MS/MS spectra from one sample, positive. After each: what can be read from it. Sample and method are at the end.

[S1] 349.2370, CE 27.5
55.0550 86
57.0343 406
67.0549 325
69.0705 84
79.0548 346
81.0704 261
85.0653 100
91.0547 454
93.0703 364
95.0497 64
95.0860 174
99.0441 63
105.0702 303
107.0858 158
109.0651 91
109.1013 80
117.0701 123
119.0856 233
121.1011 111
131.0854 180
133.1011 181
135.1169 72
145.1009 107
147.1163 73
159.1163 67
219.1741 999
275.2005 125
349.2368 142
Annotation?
Composition C21H33O4+; not identified further.
Peak formulas, by exact mass: 55.0550 = C4H7+; 57.0343 = C3H5O+; 67.0549 = C5H7+; 69.0705 = C5H9+; 79.0548 = C6H7+; 81.0704 = C6H9+; 85.0653 = C5H9O+; 91.0547 = C7H7+; 93.0703 = C7H9+; 95.0497 = C6H7O+; 95.0860 = C7H11+; 99.0441 = C5H7O2+; 105.0702 = C8H9+; 107.0858 = C8H11+; 109.0651 = C7H9O+; 109.1013 = C8H13+; 117.0701 = C9H9+; 119.0856 = C9H11+; 121.1011 = C9H13+; 131.0854 = C10H11+; 133.1011 = C10H13+; 135.1169 = C10H15+; 145.1009 = C11H13+; 147.1163 = C11H15+; 159.1163 = C12H15+; 219.1741 = C15H23O+; 275.2005 = C18H27O2+ (C3H6O2 lost); 349.2368 = C21H33O4+ (precursor)

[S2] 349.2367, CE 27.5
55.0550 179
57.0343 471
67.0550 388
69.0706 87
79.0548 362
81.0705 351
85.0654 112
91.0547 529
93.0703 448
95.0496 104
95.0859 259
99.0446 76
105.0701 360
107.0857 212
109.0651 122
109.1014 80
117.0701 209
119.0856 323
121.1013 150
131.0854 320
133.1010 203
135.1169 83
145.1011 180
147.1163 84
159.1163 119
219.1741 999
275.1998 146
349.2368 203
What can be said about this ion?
Composition C21H33O4+; not identified further.
Peak formulas, by exact mass: 55.0550 = C4H7+; 57.0343 = C3H5O+; 67.0550 = C5H7+; 69.0706 = C5H9+; 79.0548 = C6H7+; 81.0705 = C6H9+; 85.0654 = C5H9O+; 91.0547 = C7H7+; 93.0703 = C7H9+; 95.0496 = C6H7O+; 95.0859 = C7H11+; 99.0446 = C5H7O2+; 105.0701 = C8H9+; 107.0857 = C8H11+; 109.0651 = C7H9O+; 109.1014 = C8H13+; 117.0701 = C9H9+; 119.0856 = C9H11+; 121.1013 = C9H13+; 131.0854 = C10H11+; 133.1010 = C10H13+; 135.1169 = C10H15+; 145.1011 = C11H13+; 147.1163 = C11H15+; 159.1163 = C12H15+; 219.1741 = C15H23O+; 275.1998 = C18H27O2+ (C3H6O2 lost); 349.2368 = C21H33O4+ (precursor)

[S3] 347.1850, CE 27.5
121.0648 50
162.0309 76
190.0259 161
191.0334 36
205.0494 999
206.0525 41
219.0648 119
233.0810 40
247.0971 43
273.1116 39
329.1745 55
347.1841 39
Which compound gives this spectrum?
Composition C20H27O5+; not identified further.
Peak formulas, by exact mass: 121.0648 = C8H9O+; 190.0259 = C10H6O4+•; 205.0494 = C11H9O4+; 219.0648 = C12H11O4+; 233.0810 = C13H13O4+; 247.0971 = C14H15O4+; 329.1745 = C20H25O4+ (H2O lost); 347.1841 = C20H27O5+ (precursor)

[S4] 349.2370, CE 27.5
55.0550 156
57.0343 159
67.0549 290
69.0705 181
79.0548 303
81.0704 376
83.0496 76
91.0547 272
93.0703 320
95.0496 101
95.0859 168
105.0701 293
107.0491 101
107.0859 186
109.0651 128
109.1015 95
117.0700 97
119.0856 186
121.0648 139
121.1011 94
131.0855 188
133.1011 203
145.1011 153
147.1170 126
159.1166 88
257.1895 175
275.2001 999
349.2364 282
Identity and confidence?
Composition C21H33O4+; not identified further.
Candidates for C21H34O5 [M+H-H2O]+, with the chance of each: CCC=CCC1C(=O)C=CC1CCCCCCCC(=O)OCC(O)CO 0.38; something else 0.62
Peak formulas, by exact mass: 55.0550 = C4H7+; 57.0343 = C3H5O+; 67.0549 = C5H7+; 69.0705 = C5H9+; 79.0548 = C6H7+; 81.0704 = C6H9+; 83.0496 = C5H7O+; 91.0547 = C7H7+; 93.0703 = C7H9+; 95.0496 = C6H7O+; 95.0859 = C7H11+; 105.0701 = C8H9+; 107.0491 = C7H7O+; 107.0859 = C8H11+; 109.0651 = C7H9O+; 109.1015 = C8H13+; 117.0700 = C9H9+; 119.0856 = C9H11+; 121.0648 = C8H9O+; 121.1011 = C9H13+; 131.0855 = C10H11+; 133.1011 = C10H13+; 145.1011 = C11H13+; 147.1170 = C11H15+; 159.1166 = C12H15+; 257.1895 = C18H25O+ (C3H8O3 lost); 275.2001 = C18H27O2+ (C3H6O2 lost); 349.2364 = C21H33O4+ (precursor)

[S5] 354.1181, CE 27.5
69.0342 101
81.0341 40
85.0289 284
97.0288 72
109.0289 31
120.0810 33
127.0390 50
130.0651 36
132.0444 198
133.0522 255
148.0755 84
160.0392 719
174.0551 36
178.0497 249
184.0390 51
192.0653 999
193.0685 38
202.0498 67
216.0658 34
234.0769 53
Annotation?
C16H20NO8+; most likely C16H19NO8 as [M+H]+. No structure assigned.
Candidates for C16H19NO8 [M+H]+, with the chance of each: COC(=O)c1cc2cccc(OC3OC(CO)C(O)C(O)C3O)c2[nH]1 0.33; COC(=O)c1c[nH]c2cc(OC3OC(CO)C(O)C(O)C3O)ccc12 0.06; something else 0.61
Peak formulas, by exact mass: 69.0342 = C4H5O+; 81.0341 = C5H5O+; 85.0289 = C4H5O2+; 97.0288 = C5H5O2+; 127.0390 = C6H7O3+; 132.0444 = C8H6NO+; 133.0522 = C8H7NO+•; 148.0755 = C9H10NO+; 160.0392 = C9H6NO2+; 178.0497 = C9H8NO3+; 184.0390 = C11H6NO2+; 192.0653 = C10H10NO3+; 202.0498 = C11H8NO3+; 234.0769 = C12H12NO4+

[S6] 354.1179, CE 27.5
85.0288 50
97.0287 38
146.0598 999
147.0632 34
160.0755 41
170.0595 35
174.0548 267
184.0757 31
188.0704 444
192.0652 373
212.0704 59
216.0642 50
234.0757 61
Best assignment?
C16H20NO8+; most likely C16H19NO8 as [M+H]+. No structure assigned.
Candidates for C16H19NO8 [M+H]+, with the chance of each: O=C(O)CC1C(=O)N(C2OC(CO)C(O)C(O)C2O)c2ccccc21 0.08; O=C1Nc2ccccc2C1CC(=O)C1(O)C(O)OC(CO)C(O)C1O 0.04; O=C(O)Cc1[nH]c2ccccc2c1OC1C(O)OC(CO)C(O)C1O 0.03; something else 0.85
Peak formulas, by exact mass: 85.0288 = C4H5O2+; 146.0598 = C9H8NO+; 160.0755 = C10H10NO+; 174.0548 = C10H8NO2+; 188.0704 = C11H10NO2+; 192.0652 = C10H10NO3+; 212.0704 = C13H10NO2+; 234.0757 = C12H12NO4+

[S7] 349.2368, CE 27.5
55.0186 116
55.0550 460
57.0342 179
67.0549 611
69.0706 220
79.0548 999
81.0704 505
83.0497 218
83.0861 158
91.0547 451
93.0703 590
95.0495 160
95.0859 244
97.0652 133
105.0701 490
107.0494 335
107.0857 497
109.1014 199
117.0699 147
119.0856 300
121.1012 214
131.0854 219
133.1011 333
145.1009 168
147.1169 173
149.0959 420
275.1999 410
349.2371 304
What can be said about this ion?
Composition C21H33O4+; not identified further.
Candidates for C21H34O5 [M+H-H2O]+, with the chance of each: CCC=CCC1C(=O)C=CC1CCCCCCCC(=O)OCC(O)CO 0.38; something else 0.62
Peak formulas, by exact mass: 55.0186 = C3H3O+; 55.0550 = C4H7+; 57.0342 = C3H5O+; 67.0549 = C5H7+; 69.0706 = C5H9+; 79.0548 = C6H7+; 81.0704 = C6H9+; 83.0497 = C5H7O+; 83.0861 = C6H11+; 91.0547 = C7H7+; 93.0703 = C7H9+; 95.0495 = C6H7O+; 95.0859 = C7H11+; 97.0652 = C6H9O+; 105.0701 = C8H9+; 107.0494 = C7H7O+; 107.0857 = C8H11+; 109.1014 = C8H13+; 117.0699 = C9H9+; 119.0856 = C9H11+; 121.1012 = C9H13+; 131.0854 = C10H11+; 133.1011 = C10H13+; 145.1009 = C11H13+; 147.1169 = C11H15+; 149.0959 = C10H13O+; 275.1999 = C18H27O2+ (C3H6O2 lost); 349.2371 = C21H33O4+ (precursor)

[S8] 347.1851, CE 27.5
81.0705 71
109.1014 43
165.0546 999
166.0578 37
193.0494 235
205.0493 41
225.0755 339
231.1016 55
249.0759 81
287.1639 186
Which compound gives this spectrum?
Composition C20H27O5+; not identified further.
Peak formulas, by exact mass: 81.0705 = C6H9+; 109.1014 = C8H13+; 165.0546 = C9H9O3+; 193.0494 = C10H9O4+; 205.0493 = C11H9O4+; 225.0755 = C11H13O5+; 231.1016 = C14H15O3+; 249.0759 = C13H13O5+ (C7H14 lost); 287.1639 = C18H23O3+ (C2H4O2 lost)

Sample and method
Organism listed for the study: Clematis chinensis
Instrument: Q Exactive
Dataset: Reference metabolome of Clematis chinensis, several tissues, redundant spectra removed
